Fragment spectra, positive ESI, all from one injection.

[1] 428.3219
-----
    69.045	100
    85.101	318 <C6H13+>
    89.060	1000 <C4H9O2+>
    112.043	66
    123.081	90 <C8H11O+>
    133.087	366 <C6H13O3+>
    173.154	70 <C10H21O2+>
    177.113	83 <C8H17O4+>
    345.949	65
    411.295	124 <C20H43O8+>
-----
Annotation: Likely formula C20H42O8 ([M+NH4]+, ion C20H46NO8+). Likely class: Organooxygen compounds. (p = 0.94). tR 4.1 min.
Chance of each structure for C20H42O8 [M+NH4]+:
CCCCCCOCCOCCOCCOCCOCCOCCOCCO, p=0.47
CCC(C)CCOCCOCCOCCOCCOCCOCCOCCO, p=0.12
other, p=0.41

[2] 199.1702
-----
    81.070	1000 <C6H9+>
    95.086	803 <C7H11+>
    107.086	483 <C8H11+>
    109.102	711 <C8H13+>
    121.102	378 <C9H13+>
    123.117	634 <C9H15+>
    128.951	727
    131.975	736
    159.970	458
    163.148	466 <C12H19+>
-----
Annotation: Composition C12H23O2+; not identified further. (p = 1.00). tR 4.2 min.

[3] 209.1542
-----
    57.070	100 <C4H9+>
    81.070	42 <C6H9+>
    95.086	67 <C7H11+>
    107.086	48 <C8H11+>
    109.101	44 <C8H13+>
    133.102	45 <C10H13+>
    153.091	135 <C9H13O2+>
    175.149	45
    193.160	41
    209.154	1000 <precursor>
-----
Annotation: Precursor ion composition C13H21O2+; no structure assigned. tR 4.2 min.

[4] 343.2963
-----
    57.070	15 <C4H9+>
    95.016	17
    95.086	22 <C7H11+>
    109.065	97
    109.102	20 <C8H13+>
    123.081	16
    240.233	1000 <C15H30NO+>
    241.236	182
    291.196	124
    292.200	19
-----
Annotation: Formula C19H39N2O3, ion [M]+. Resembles Lauramidopropyl betaine (CCCCCCCCCCCC(=O)NCCC[N+](C)(C)CC(=O)O) but not peak for peak; possibly an isomer. Branching and double-bond position are not determined by this spectrum. (Organic acids and derivatives > Carboxylic acids and derivatives). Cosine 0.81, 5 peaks. tR 4.2 min.

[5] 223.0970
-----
    93.070	24
    113.964	148
    141.959	186
    149.024	1000 <C8H5O3+>
    150.027	95
    155.975	25
    159.970	58
    177.055	201 <C10H9O3+>
    178.059	31
    200.973	23
-----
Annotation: [M+H]+ of C12H14O4: Diethyl phthalate, CCOC(=O)c1ccccc1C(=O)OCC. Likely class: Benzene and substituted derivatives. (p = 0.93). tR 4.3 min.
Chance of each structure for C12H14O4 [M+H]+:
Diethyl phthalate, CCOC(=O)c1ccccc1C(=O)OCC, p=0.93
other, p=0.07

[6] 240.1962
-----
    67.055	338 <C5H7+>
    81.070	656 <C6H9+>
    95.086	960 <C7H11+>
    107.086	353 <C8H11+>
    109.101	383 <C8H13+>
    121.102	438 <C9H13+>
    149.096	372
    165.979	364
    205.160	327 <C14H21O+>
    223.170	1000 <C14H23O2+>
-----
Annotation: Composition C14H26NO2+; not identified further. (p = 0.99). tR 4.3 min.

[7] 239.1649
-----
    81.070	613 <C6H9+>
    93.070	420 <C7H9+>
    95.086	1000 <C7H11+>
    109.102	369 <C8H13+>
    119.086	432 <C9H11+>
    121.102	532 <C9H13+>
    123.081	646 <C8H11O+>
    149.097	461 <C10H13O+>
    183.989	362
    223.170	512
-----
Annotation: Composition C14H23O3+; not identified further. (p = 1.00). tR 4.3 min.

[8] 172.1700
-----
    57.070	84 <C4H9+>
    60.045	65 <C2H6NO+>
    71.086	37 <C5H11+>
    74.060	33 <C3H8NO+>
    88.076	219 <C4H10NO+>
    102.092	102 <C5H12NO+>
    116.107	32 <C6H14NO+>
    130.967	61
    148.978	97
    172.170	1000 <precursor>
-----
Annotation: Likely formula C10H21NO ([M+H]+, ion C10H22NO+). (p = 0.96). tR 4.4 min.
Chance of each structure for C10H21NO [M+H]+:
Decanamide, CCCCCCCCCC(N)=O, p=0.21
other, p=0.79

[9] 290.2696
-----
    56.050	45 <C3H6N+>
    57.070	29 <C4H9+>
    58.066	38 <C3H8N+>
    74.060	73 <C3H8NO+>
    88.076	68 <C4H10NO+>
    118.087	32 <C5H12NO2+>
    122.082	67 <C4H12NO3+>
    242.248	338 <C15H32NO+>
    243.252	68
    290.270	1000 <precursor>
-----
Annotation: Composition C16H36NO3+; not identified further. (p = 0.99). tR 4.4 min.

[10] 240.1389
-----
    81.070	56 <C6H9+>
    91.054	1000 <C7H7+>
    92.058	80
    95.086	80 <C7H11+>
    109.102	57 <C8H13+>
    120.081	172 <C8H10N+>
    181.102	178 <C14H13+>
    209.060	75
    223.170	51
    240.139	323 <precursor>
-----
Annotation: Likely formula C16H17NO ([M+H]+, ion C16H18NO+). (p = 0.98). tR 4.4 min.
Chance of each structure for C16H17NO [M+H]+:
N,N-dibenzylacetamide, CC(=O)N(Cc1ccccc1)Cc1ccccc1, p=0.46
other, p=0.54

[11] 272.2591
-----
    57.070	38
    70.066	31
    86.060	66 <C4H8NO+>
    88.076	64 <C4H10NO+>
    100.076	138 <C5H10NO+>
    106.087	43 <C4H12NO2+>
    254.248	1000 <C16H32NO+>
    255.252	205
    256.265	61
    272.259	334 <precursor>
-----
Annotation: Likely formula C16H33NO2 ([M+H]+, ion C16H34NO2+). (p = 0.80). tR 4.5 min.
Chance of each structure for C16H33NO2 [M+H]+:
CCCCCCCCCCCCN1CCOC(O)C1 (in silico), p=0.11
other, p=0.89

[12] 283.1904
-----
    59.050	393 <C3H7O+>
    81.070	307 <C6H9+>
    95.086	193 <C7H11+>
    97.065	197 <C6H9O+>
    109.102	379 <C8H13+>
    121.065	621 <C8H9O+>
    121.102	200 <C9H13+>
    149.097	1000 <C10H13O+>
    249.185	269
    267.196	427
-----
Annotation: Likely formula C16H26O4 ([M+H]+, ion C16H27O4+). (p = 0.90). tR 4.5 min.

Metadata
Mass spectrometer: Q Exactive
Method: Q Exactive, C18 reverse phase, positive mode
Run type: blank
Data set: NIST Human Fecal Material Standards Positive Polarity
